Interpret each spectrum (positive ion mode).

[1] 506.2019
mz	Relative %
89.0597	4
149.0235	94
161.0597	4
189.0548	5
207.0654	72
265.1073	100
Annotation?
Likely formula C25H28O10 ([M+NH4]+, ion C25H32NO10+). Likely class: Carboxylic acids and derivatives. Retention time: 504 s.
Assigned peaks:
149.0235 C8H5O3+
189.0548 C11H9O3+
207.0654 C11H11O4+
265.1073 C14H17O5+
Ranked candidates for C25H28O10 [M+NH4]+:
CC(O)COC(=O)c1ccc(C(=O)OCC(C)OC(=O)c2ccc(C(=O)OCC(C)O)cc2)cc1 (0.06)
CC(O)COC(=O)c1ccccc1C(=O)OCC(C)OC(=O)c1ccccc1C(=O)OCC(C)O (in silico) (0.04)
other (0.90)

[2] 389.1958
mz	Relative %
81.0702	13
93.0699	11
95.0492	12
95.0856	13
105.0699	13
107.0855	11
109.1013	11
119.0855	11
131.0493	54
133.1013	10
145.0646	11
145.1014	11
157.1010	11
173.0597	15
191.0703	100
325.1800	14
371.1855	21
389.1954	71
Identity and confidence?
The ion is C22H29O6+. Retention time: 471 s.
Assigned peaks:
81.0702 C6H9+
93.0699 C7H9+
95.0492 C6H7O+
95.0856 C7H11+
105.0699 C8H9+
107.0855 C8H11+
109.1013 C8H13+
119.0855 C9H11+
131.0493 C9H7O+
133.1013 C10H13+
145.0646 C10H9O+
145.1014 C11H13+
157.1010 C12H13+
173.0597 C11H9O2+
191.0703 C11H11O3+ (loss of C11H18O3)
325.1800 C21H25O3+ (loss of CH2O2 + H2O)
371.1855 C22H27O5+ (loss of H2O)
389.1954 precursor

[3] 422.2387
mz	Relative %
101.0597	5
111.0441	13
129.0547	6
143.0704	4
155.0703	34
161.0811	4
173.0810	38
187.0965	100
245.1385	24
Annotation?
Likely formula C19H32O9 ([M+NH4]+, ion C19H36NO9+). Retention time: 471 s.
Assigned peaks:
101.0597 C5H9O2+
111.0441 C6H7O2+
129.0547 C6H9O3+
143.0704 C7H11O3+
155.0703 C8H11O3+
173.0810 C8H13O4+
187.0965 C9H15O4+
245.1385 C12H21O5+ (loss of C7H15NO4)

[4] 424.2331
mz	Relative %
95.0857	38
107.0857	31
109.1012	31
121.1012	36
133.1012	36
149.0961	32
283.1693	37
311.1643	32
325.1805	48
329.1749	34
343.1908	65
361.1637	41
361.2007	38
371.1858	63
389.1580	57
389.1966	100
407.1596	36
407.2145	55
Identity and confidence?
Likely formula C22H30O7 ([M+NH4]+, ion C22H34NO7+). Retention time: 459 s.
Assigned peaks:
95.0857 C7H11+
107.0857 C8H11+
109.1012 C8H13+
121.1012 C9H13+
133.1012 C10H13+
149.0961 C10H13O+
283.1693 C19H23O2+ (loss of C3H11NO5)
311.1643 C20H23O3+ (loss of C2H11NO4)
325.1805 C21H25O3+ (loss of CH9NO4)
329.1749 C20H25O4+ (loss of C2H9NO3)
343.1908 C21H27O4+ (loss of CH7NO3)
361.1637 C20H25O6+ (loss of C2H9NO)
361.2007 C21H29O5+ (loss of CH5NO2)
371.1858 C22H27O5+ (loss of 2 H2O + NH3)
389.1966 C22H29O6+ (loss of H2O + NH3)

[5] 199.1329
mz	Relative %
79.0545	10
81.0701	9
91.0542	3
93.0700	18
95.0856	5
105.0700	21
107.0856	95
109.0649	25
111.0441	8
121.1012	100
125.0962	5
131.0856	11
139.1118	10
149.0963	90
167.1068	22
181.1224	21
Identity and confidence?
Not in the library, but it fragments like Methyl jasmonate (CCC=CCC1C(=O)CCC1CC(=O)OC) offset by -26.0157 = -C2H2. Ion C11H19O3+, neutral C11H18O3. Treat the relationship as a lead only. Retention time: 462 s.
Assigned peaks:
79.0545 C6H7+ (loss of C5H12O3)
81.0701 C6H9+ (loss of C5H10O3)
91.0542 C7H7+ (loss of C4H12O3)
93.0700 C7H9+ (loss of C4H10O3)
95.0856 C7H11+ (loss of C4H8O3)
105.0700 C8H9+ (loss of C3H10O3)
107.0856 C8H11+ (loss of C3H8O3)
109.0649 C7H9O+ (loss of C4H10O2)
111.0441 C6H7O2+ (loss of C5H12O)
121.1012 C9H13+ (loss of C2H6O3)
125.0962 C8H13O+ (loss of C3H6O2)
131.0856 C10H11+ (loss of CH8O3)
139.1118 C9H15O+ (loss of C2H4O2)
149.0963 C10H13O+ (loss of CH6O2)
167.1068 C10H15O2+ (loss of CH4O)
181.1224 C11H17O2+ (loss of H2O)

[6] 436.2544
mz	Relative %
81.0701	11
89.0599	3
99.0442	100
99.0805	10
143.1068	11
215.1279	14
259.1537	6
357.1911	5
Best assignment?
Likely formula C20H34O9 ([M+NH4]+, ion C20H38NO9+). Retention time: 497 s.
Assigned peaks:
81.0701 C6H9+
99.0442 C5H7O2+
99.0805 C6H11O+
143.1068 C8H15O2+
215.1279 C11H19O4+
259.1537 C13H23O5+ (loss of C7H15NO4)
357.1911 C18H29O7+ (loss of C2H9NO2)

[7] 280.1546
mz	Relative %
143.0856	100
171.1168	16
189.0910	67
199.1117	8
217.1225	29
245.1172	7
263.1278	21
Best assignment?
Likely formula C15H18O4 ([M+NH4]+, ion C15H22NO4+). Retention time: 452 s.
Assigned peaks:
143.0856 C11H11+ (loss of C4H11NO4)
171.1168 C13H15+ (loss of C2H7NO4)
189.0910 C12H13O2+ (loss of C3H9NO2)
199.1117 C14H15O+ (loss of CH7NO3)
217.1225 C14H17O2+ (loss of CH5NO2)
245.1172 C15H17O3+ (loss of H2O + NH3)
263.1278 C15H19O4+ (loss of NH3)

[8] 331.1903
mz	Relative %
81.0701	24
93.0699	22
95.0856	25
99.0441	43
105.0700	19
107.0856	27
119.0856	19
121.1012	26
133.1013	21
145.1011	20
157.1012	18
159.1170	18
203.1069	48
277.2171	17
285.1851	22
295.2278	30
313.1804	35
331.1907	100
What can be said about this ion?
The ion is C20H27O4+. Retention time: 491 s.
Assigned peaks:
81.0701 C6H9+
93.0699 C7H9+
95.0856 C7H11+
99.0441 C5H7O2+
105.0700 C8H9+
107.0856 C8H11+
119.0856 C9H11+
121.1012 C9H13+
133.1013 C10H13+ (loss of C10H14O4)
145.1011 C11H13+ (loss of C9H14O4)
157.1012 C12H13+ (loss of C8H14O4)
159.1170 C12H15+ (loss of C8H12O4)
203.1069 C13H15O2+ (loss of C7H12O2)
285.1851 C19H25O2+ (loss of CH2O2)
313.1804 C20H25O3+ (loss of H2O)
331.1907 precursor

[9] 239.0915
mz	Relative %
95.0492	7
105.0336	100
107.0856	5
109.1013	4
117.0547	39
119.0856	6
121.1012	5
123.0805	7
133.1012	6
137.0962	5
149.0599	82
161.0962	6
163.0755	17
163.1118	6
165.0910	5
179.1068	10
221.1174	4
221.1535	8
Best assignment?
Likely formula C12H14O5 ([M+H]+, ion C12H15O5+). Likely class: Benzene and substituted derivatives. Retention time: 466 s.
Assigned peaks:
95.0492 C6H7O+ (loss of C6H8O4)
105.0336 C7H5O+ (loss of C5H10O4)
107.0856 C8H11+ (loss of C4H4O5)
109.1013 C8H13+ (loss of C4H2O5)
117.0547 C5H9O3+ (loss of C7H6O2)
119.0856 C9H11+ (loss of C3H4O5)
121.1012 C9H13+ (loss of C3H2O5)
123.0805 C8H11O+ (loss of C4H4O4)
133.1012 C10H13+ (loss of C2H2O5)
137.0962 C9H13O+ (loss of C3H2O4)
149.0599 C9H9O2+ (loss of C3H6O3)
161.0962 C11H13O+ (loss of CH2O4)
163.0755 C10H11O2+ (loss of C2H4O3)
165.0910 C10H13O2+ (loss of C2H2O3)

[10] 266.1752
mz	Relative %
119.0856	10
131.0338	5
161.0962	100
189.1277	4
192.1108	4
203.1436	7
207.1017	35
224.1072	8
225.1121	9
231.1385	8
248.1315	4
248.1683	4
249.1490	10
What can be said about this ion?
The ion is C15H24NO3+. Retention time: 471 s.
Assigned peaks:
119.0856 C9H11+ (loss of C6H13NO3)
161.0962 C11H13O+ (loss of C4H11NO2)
203.1436 C14H19O+ (loss of CH5NO2)
207.1017 C12H15O3+ (loss of C3H9N)
231.1385 C15H19O2+ (loss of H2O + NH3)
249.1490 C15H21O3+ (loss of NH3)

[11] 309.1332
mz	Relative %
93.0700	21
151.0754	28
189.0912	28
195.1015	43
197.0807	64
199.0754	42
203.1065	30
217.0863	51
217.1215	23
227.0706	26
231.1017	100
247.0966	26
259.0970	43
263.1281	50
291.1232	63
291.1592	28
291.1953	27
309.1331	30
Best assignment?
Likely formula C16H20O6 ([M+H]+, ion C16H21O6+). Retention time: 446 s.
Assigned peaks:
93.0700 C7H9+
151.0754 C9H11O2+ (loss of C7H10O4)
189.0912 C12H13O2+ (loss of C4H8O4)
195.1015 C11H15O3+ (loss of C5H6O3)
197.0807 C10H13O4+ (loss of C6H8O2)
199.0754 C13H11O2+ (loss of C3H10O4)
203.1065 C13H15O2+ (loss of C3H6O4)
217.0863 C13H13O3+ (loss of C3H8O3)
217.1215 C14H17O2+ (loss of C2H4O4)
227.0706 C14H11O3+ (loss of C2H10O3)
231.1017 C14H15O3+ (loss of C2H6O3)
247.0966 C14H15O4+ (loss of C2H6O2)
259.0970 C15H15O4+ (loss of CH6O2)
263.1281 C15H19O4+ (loss of CH2O2)
291.1232 C16H19O5+ (loss of H2O)
309.1331 precursor
Ranked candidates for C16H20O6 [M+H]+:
COC1=C(OC)C(=O)C(CC=C(C)CCC(=O)O)=C(C)C1=O (0.10)
COC1=C(OC)C(=O)C(CCC2(C)CCC(=O)O2)=C(C)C1=O (0.07)
COCC12C(=O)C(OC)=CC(=O)C1CC=C(C)C2CC(=O)O (0.05)
other (0.78)

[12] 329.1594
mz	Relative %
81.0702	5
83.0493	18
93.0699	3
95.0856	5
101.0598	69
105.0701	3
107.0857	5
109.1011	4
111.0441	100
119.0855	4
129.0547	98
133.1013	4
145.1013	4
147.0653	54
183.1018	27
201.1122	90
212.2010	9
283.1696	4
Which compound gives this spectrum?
The ion is C16H25O7+. Retention time: 448 s.
Assigned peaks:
81.0702 C6H9+
83.0493 C5H7O+
95.0856 C7H11+
101.0598 C5H9O2+
107.0857 C8H11+
109.1011 C8H13+
111.0441 C6H7O2+
119.0855 C9H11+
129.0547 C6H9O3+
147.0653 C6H11O4+ (loss of C10H14O3)
183.1018 C10H15O3+ (loss of C6H10O4)
201.1122 C10H17O4+ (loss of C6H8O3)
Ranked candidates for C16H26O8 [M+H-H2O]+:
6-[4-(5-carboxypentanoyloxy)butoxy]-6-oxohexanoic acid, O=C(O)CCCCC(=O)OCCCCOC(=O)CCCCC(=O)O (0.16)
6-[3-(5-carboxypentanoyloxy)butoxy]-6-oxohexanoic acid, CC(CCOC(=O)CCCCC(=O)O)OC(=O)CCCCC(=O)O (0.12)
CC(COC(=O)CCCCC(=O)O)COC(=O)CCCCC(=O)O (0.12)
other (0.60)

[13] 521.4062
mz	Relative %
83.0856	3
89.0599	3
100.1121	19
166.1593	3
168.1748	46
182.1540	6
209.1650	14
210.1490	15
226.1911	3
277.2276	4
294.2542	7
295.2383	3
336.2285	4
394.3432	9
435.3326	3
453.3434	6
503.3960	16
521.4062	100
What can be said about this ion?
Likely formula C29H52N4O4 ([M+H]+, ion C29H53N4O4+). Retention time: 426 s.
Assigned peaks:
83.0856 C6H11+
100.1121 C6H14N+
166.1593 C11H20N+
168.1748 C11H22N+
182.1540 C11H20NO+
209.1650 C12H21N2O+
210.1490 C12H20NO2+
226.1911 C12H24N3O+
277.2276 C17H29N2O+
294.2542 C17H32N3O+
295.2383 C17H31N2O2+
336.2285 C18H30N3O3+ (loss of C11H23NO)
394.3432 C23H44N3O2+ (loss of C6H9NO2)
435.3326 C24H43N4O3+ (loss of C5H10O)
453.3434 C24H45N4O4+ (loss of C5H8)
503.3960 C29H51N4O3+ (loss of H2O)
521.4062 precursor

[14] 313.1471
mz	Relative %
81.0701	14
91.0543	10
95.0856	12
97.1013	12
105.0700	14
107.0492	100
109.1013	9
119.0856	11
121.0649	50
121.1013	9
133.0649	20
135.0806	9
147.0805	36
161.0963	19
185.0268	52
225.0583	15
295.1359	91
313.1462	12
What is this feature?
The ion is C16H25O4S+. Retention time: 463 s.
Assigned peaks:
81.0701 C6H9+
91.0543 C7H7+
95.0856 C7H11+
97.1013 C7H13+
105.0700 C8H9+
107.0492 C7H7O+
109.1013 C8H13+
119.0856 C9H11+ (loss of C7H14O4S)
121.0649 C8H9O+ (loss of C8H16O3S)
121.1013 C9H13+ (loss of C7H12O4S)
133.0649 C9H9O+ (loss of C7H16O3S)
135.0806 C9H11O+ (loss of C7H14O3S)
147.0805 C10H11O+ (loss of C6H14O3S)
161.0963 C11H13O+ (loss of C5H12O3S)
185.0268 C8H9O3S+ (loss of C8H16O)
225.0583 C11H13O3S+ (loss of C5H12O)
295.1359 C16H23O3S+ (loss of H2O)
313.1462 precursor

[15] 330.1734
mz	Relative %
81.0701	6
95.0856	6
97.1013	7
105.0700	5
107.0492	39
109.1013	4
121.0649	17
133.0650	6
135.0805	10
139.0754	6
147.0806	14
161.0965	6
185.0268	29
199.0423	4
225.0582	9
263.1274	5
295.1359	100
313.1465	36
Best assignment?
Likely formula C16H24O4S ([M+NH4]+, ion C16H28NO4S+). Retention time: 464 s.
Assigned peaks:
81.0701 C6H9+
95.0856 C7H11+
97.1013 C7H13+
105.0700 C8H9+
107.0492 C7H7O+
109.1013 C8H13+
121.0649 C8H9O+
133.0650 C9H9O+ (loss of C7H19NO3S)
135.0805 C9H11O+ (loss of C7H17NO3S)
139.0754 C8H11O2+ (loss of C8H17NO2S)
147.0806 C10H11O+ (loss of C6H17NO3S)
161.0965 C11H13O+ (loss of C5H15NO3S)
185.0268 C8H9O3S+ (loss of C8H19NO)
199.0423 C9H11O3S+ (loss of C7H17NO)
295.1359 C16H23O3S+ (loss of H2O + NH3)
313.1465 C16H25O4S+ (loss of NH3)

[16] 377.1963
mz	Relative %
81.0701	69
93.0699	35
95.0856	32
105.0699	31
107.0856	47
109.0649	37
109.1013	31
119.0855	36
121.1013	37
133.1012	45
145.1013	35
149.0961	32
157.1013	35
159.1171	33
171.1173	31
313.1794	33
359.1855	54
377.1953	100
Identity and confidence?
The ion is C21H29O6+. Likely class: Prenol lipids. Retention time: 469 s.
Assigned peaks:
81.0701 C6H9+
93.0699 C7H9+
95.0856 C7H11+
105.0699 C8H9+
107.0856 C8H11+
109.0649 C7H9O+
109.1013 C8H13+
119.0855 C9H11+
121.1013 C9H13+
133.1012 C10H13+
145.1013 C11H13+
149.0961 C10H13O+
157.1013 C12H13+
159.1171 C12H15+
171.1173 C13H15+
313.1794 C20H25O3+ (loss of CH2O2 + H2O)
359.1855 C21H27O5+ (loss of H2O)
377.1953 precursor

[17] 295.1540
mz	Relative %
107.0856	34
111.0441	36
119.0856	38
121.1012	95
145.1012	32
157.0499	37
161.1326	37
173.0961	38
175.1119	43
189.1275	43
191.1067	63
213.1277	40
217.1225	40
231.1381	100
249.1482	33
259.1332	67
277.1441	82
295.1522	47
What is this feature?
Likely formula C16H22O5 ([M+H]+, ion C16H23O5+). Retention time: 422 s.
Assigned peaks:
107.0856 C8H11+ (loss of C8H12O5)
111.0441 C6H7O2+ (loss of C10H16O3)
119.0856 C9H11+ (loss of C7H12O5)
121.1012 C9H13+ (loss of C7H10O5)
145.1012 C11H13+ (loss of C5H10O5)
157.0499 C7H9O4+ (loss of C9H14O)
161.1326 C12H17+ (loss of C4H6O5)
173.0961 C12H13O+ (loss of C4H10O4)
175.1119 C12H15O+ (loss of C4H8O4)
189.1275 C13H17O+ (loss of C3H6O4)
191.1067 C12H15O2+ (loss of C4H8O3)
213.1277 C15H17O+ (loss of CH6O4)
217.1225 C14H17O2+ (loss of C2H6O3)
231.1381 C15H19O2+ (loss of CH2O2 + H2O)
249.1482 C15H21O3+ (loss of CH2O2)
259.1332 C16H19O3+ (loss of 2 H2O)
277.1441 C16H21O4+ (loss of H2O)
295.1522 precursor

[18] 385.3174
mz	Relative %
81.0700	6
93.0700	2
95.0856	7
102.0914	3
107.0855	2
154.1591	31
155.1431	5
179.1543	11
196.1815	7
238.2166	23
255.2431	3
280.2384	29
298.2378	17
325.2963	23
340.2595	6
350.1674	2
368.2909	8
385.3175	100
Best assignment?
Tentative composition C20H41N4O3+. Retention time: 435 s.
Assigned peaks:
81.0700 C6H9+
93.0700 C7H9+
95.0856 C7H11+
102.0914 C5H12NO+
107.0855 C8H11+
154.1591 C10H20N+
155.1431 C10H19O+
179.1543 C11H19N2+
196.1815 C11H22N3+ (loss of C9H19NO3)
238.2166 C15H28NO+ (loss of C5H13N3O2)
255.2431 C15H31N2O+ (loss of C5H10N2O2)
280.2384 C16H30N3O+ (loss of C4H11NO2)
298.2378 C17H32NO3+ (loss of C3H9N3)
325.2963 C18H37N4O+ (loss of C2H4O2)
340.2595 C18H34N3O3+ (loss of C2H7N)
368.2909 C20H38N3O3+ (loss of NH3)
385.3175 precursor

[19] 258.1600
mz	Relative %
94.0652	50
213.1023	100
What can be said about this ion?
Tentative composition C15H20N3O+. Retention time: 504 s.
Assigned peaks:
94.0652 C6H8N+ (loss of C9H12N2O)
213.1023 C13H13N2O+ (loss of C2H7N)

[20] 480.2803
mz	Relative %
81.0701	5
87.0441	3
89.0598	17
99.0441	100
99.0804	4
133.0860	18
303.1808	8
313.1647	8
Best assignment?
Likely formula C22H38O10 ([M+NH4]+, ion C22H42NO10+). Retention time: 503 s.
Assigned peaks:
81.0701 C6H9+
89.0598 C4H9O2+
99.0441 C5H7O2+
99.0804 C6H11O+
133.0860 C6H13O3+
303.1808 C15H27O6+ (loss of C7H15NO4)

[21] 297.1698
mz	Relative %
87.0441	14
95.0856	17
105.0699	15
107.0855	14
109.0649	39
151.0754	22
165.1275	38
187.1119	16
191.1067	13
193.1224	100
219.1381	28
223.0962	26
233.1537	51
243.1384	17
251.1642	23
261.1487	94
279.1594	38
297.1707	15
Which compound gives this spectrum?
The ion is C16H25O5+. Retention time: 496 s.
Assigned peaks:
87.0441 C4H7O2+
95.0856 C7H11+
105.0699 C8H9+ (loss of C8H16O5)
107.0855 C8H11+ (loss of C8H14O5)
109.0649 C7H9O+ (loss of C9H16O4)
151.0754 C9H11O2+ (loss of C7H14O3)
165.1275 C11H17O+ (loss of C5H8O4)
187.1119 C13H15O+ (loss of C3H10O4)
191.1067 C12H15O2+ (loss of C4H10O3)
193.1224 C12H17O2+ (loss of C4H8O3)
219.1381 C14H19O2+ (loss of C2H6O3)
223.0962 C12H15O4+ (loss of C4H10O)
233.1537 C15H21O2+ (loss of CH2O2 + H2O)
243.1384 C16H19O2+ (loss of 3 H2O)
251.1642 C15H23O3+ (loss of CH2O2)
261.1487 C16H21O3+ (loss of 2 H2O)
279.1594 C16H23O4+ (loss of H2O)
297.1707 precursor

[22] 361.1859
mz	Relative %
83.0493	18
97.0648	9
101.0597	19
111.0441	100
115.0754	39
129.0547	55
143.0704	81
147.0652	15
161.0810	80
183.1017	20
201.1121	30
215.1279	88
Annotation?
Likely formula C17H28O8 ([M+H]+, ion C17H29O8+). Retention time: 484 s.
Assigned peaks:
83.0493 C5H7O+
97.0648 C6H9O+
101.0597 C5H9O2+
111.0441 C6H7O2+
115.0754 C6H11O2+
129.0547 C6H9O3+
143.0704 C7H11O3+
147.0652 C6H11O4+
161.0810 C7H13O4+
183.1017 C10H15O3+ (loss of C7H14O5)
201.1121 C10H17O4+ (loss of C7H12O4)
215.1279 C11H19O4+ (loss of C6H10O4)

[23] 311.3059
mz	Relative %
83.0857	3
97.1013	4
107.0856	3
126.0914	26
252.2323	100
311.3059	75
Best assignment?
The ion is C19H39N2O+. Retention time: 460 s.
Assigned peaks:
97.1013 C7H13+
126.0914 C7H12NO+ (loss of C12H27N)
252.2323 C16H30NO+ (loss of C3H9N)
311.3059 precursor

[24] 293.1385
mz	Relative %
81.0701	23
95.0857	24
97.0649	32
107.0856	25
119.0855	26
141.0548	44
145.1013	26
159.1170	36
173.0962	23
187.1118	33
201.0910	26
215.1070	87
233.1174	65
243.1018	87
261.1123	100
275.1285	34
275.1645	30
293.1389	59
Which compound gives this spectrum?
The ion is C16H21O5+. Retention time: 501 s.
Assigned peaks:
81.0701 C6H9+
95.0857 C7H11+ (loss of C9H10O5)
97.0649 C6H9O+ (loss of C10H12O4)
107.0856 C8H11+ (loss of C8H10O5)
119.0855 C9H11+ (loss of C7H10O5)
141.0548 C7H9O3+ (loss of C9H12O2)
145.1013 C11H13+ (loss of C5H8O5)
159.1170 C12H15+ (loss of C4H6O5)
173.0962 C12H13O+ (loss of C4H8O4)
187.1118 C13H15O+ (loss of C3H6O4)
201.0910 C13H13O2+ (loss of C3H8O3)
215.1070 C14H15O2+ (loss of C2H6O3)
233.1174 C14H17O3+ (loss of C2H4O2)
243.1018 C15H15O3+ (loss of CH6O2)
261.1123 C15H17O4+ (loss of CH4O)
275.1285 C16H19O4+ (loss of H2O)
293.1389 precursor

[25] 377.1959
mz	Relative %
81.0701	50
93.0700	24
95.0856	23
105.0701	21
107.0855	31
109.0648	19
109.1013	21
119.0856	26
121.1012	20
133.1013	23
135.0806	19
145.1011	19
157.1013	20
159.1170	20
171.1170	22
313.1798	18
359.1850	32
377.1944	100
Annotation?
The ion is C21H29O6+. Retention time: 495 s.
Assigned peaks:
81.0701 C6H9+
93.0700 C7H9+
95.0856 C7H11+
105.0701 C8H9+
107.0855 C8H11+
109.0648 C7H9O+
109.1013 C8H13+
119.0856 C9H11+
121.1012 C9H13+
133.1013 C10H13+
135.0806 C9H11O+
145.1011 C11H13+
157.1013 C12H13+
159.1170 C12H15+
171.1170 C13H15+
313.1798 C20H25O3+ (loss of CH2O2 + H2O)
359.1850 C21H27O5+ (loss of H2O)
377.1944 precursor

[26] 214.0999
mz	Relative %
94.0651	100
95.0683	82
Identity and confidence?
Unassigned. Retention time: 505 s.

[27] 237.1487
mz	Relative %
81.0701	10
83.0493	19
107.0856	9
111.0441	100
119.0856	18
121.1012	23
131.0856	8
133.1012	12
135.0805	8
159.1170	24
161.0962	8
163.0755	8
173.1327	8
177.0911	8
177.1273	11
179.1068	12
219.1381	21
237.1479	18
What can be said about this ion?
Level 3: related to the [M+H]+ ion of 7-methylidene-10-oxo-4-propan-2-ylundec-5-enoic acid, C=C(C=CC(CCC(=O)O)C(C)C)CCC(C)=O, with -CH4 (-16.0313 Da). That gives C14H20O3 ([M+H]+). Treat the relationship as a lead only. Retention time: 426 s.
Assigned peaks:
81.0701 C6H9+ (loss of C8H12O3)
107.0856 C8H11+ (loss of C6H10O3)
111.0441 C6H7O2+ (loss of C8H14O)
119.0856 C9H11+ (loss of C5H10O3)
121.1012 C9H13+ (loss of C5H8O3)
131.0856 C10H11+ (loss of C4H10O3)
133.1012 C10H13+ (loss of C4H8O3)
159.1170 C12H15+ (loss of C2H6O3)
161.0962 C11H13O+ (loss of C3H8O2)
163.0755 C10H11O2+ (loss of C4H10O)
173.1327 C13H17+ (loss of CH2O2 + H2O)
177.1273 C12H17O+ (loss of C2H4O2)
179.1068 C11H15O2+ (loss of C3H6O)
219.1381 C14H19O2+ (loss of H2O)
237.1479 precursor

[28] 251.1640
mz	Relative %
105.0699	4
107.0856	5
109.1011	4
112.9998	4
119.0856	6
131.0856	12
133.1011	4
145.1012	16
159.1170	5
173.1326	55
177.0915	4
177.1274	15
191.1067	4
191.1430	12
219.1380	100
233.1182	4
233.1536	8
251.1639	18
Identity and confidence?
Level 3: related to the [M+H]+ ion of Methyl jasmonate, CCC=CCC1C(=O)CCC1CC(=O)OC, with +C2H2 (+26.0157 Da). Likely C15H22O3, observed as [M+H]+. Likely change: C2H2 more (two carbons and a double bond). The scaffold is a hypothesis. Retention time: 449 s.
Assigned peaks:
105.0699 C8H9+ (loss of C7H14O3)
107.0856 C8H11+ (loss of C7H12O3)
109.1011 C8H13+ (loss of C7H10O3)
119.0856 C9H11+ (loss of C6H12O3)
131.0856 C10H11+ (loss of C5H12O3)
133.1011 C10H13+ (loss of C5H10O3)
145.1012 C11H13+ (loss of C4H10O3)
159.1170 C12H15+ (loss of C3H8O3)
173.1326 C13H17+ (loss of C2H6O3)
177.0915 C11H13O2+ (loss of C4H10O)
177.1274 C12H17O+ (loss of C3H6O2)
191.1067 C12H15O2+ (loss of C3H8O)
191.1430 C13H19O+ (loss of C2H4O2)
219.1380 C14H19O2+ (loss of CH4O)
233.1536 C15H21O2+ (loss of H2O)
251.1639 precursor

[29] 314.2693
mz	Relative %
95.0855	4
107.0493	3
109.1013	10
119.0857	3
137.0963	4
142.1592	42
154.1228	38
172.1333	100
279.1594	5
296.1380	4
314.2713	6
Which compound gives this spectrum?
The ion is C18H36NO3+. Retention time: 462 s.
Assigned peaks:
109.1013 C8H13+
142.1592 C9H20N+ (loss of C9H16O3)
154.1228 C9H16NO+ (loss of C9H20O2)
172.1333 C9H18NO2+ (loss of C9H18O)
314.2713 precursor

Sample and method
Source given for the study: environmental samples
Acquired on: Q Exactive
Study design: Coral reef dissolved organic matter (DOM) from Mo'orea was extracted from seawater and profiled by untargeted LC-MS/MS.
Setting: coral reef, Mo'orea
Material: seawater DOM (PPL extract)
Method: Q Exactive LC-MS/MS, PPL extract
Study: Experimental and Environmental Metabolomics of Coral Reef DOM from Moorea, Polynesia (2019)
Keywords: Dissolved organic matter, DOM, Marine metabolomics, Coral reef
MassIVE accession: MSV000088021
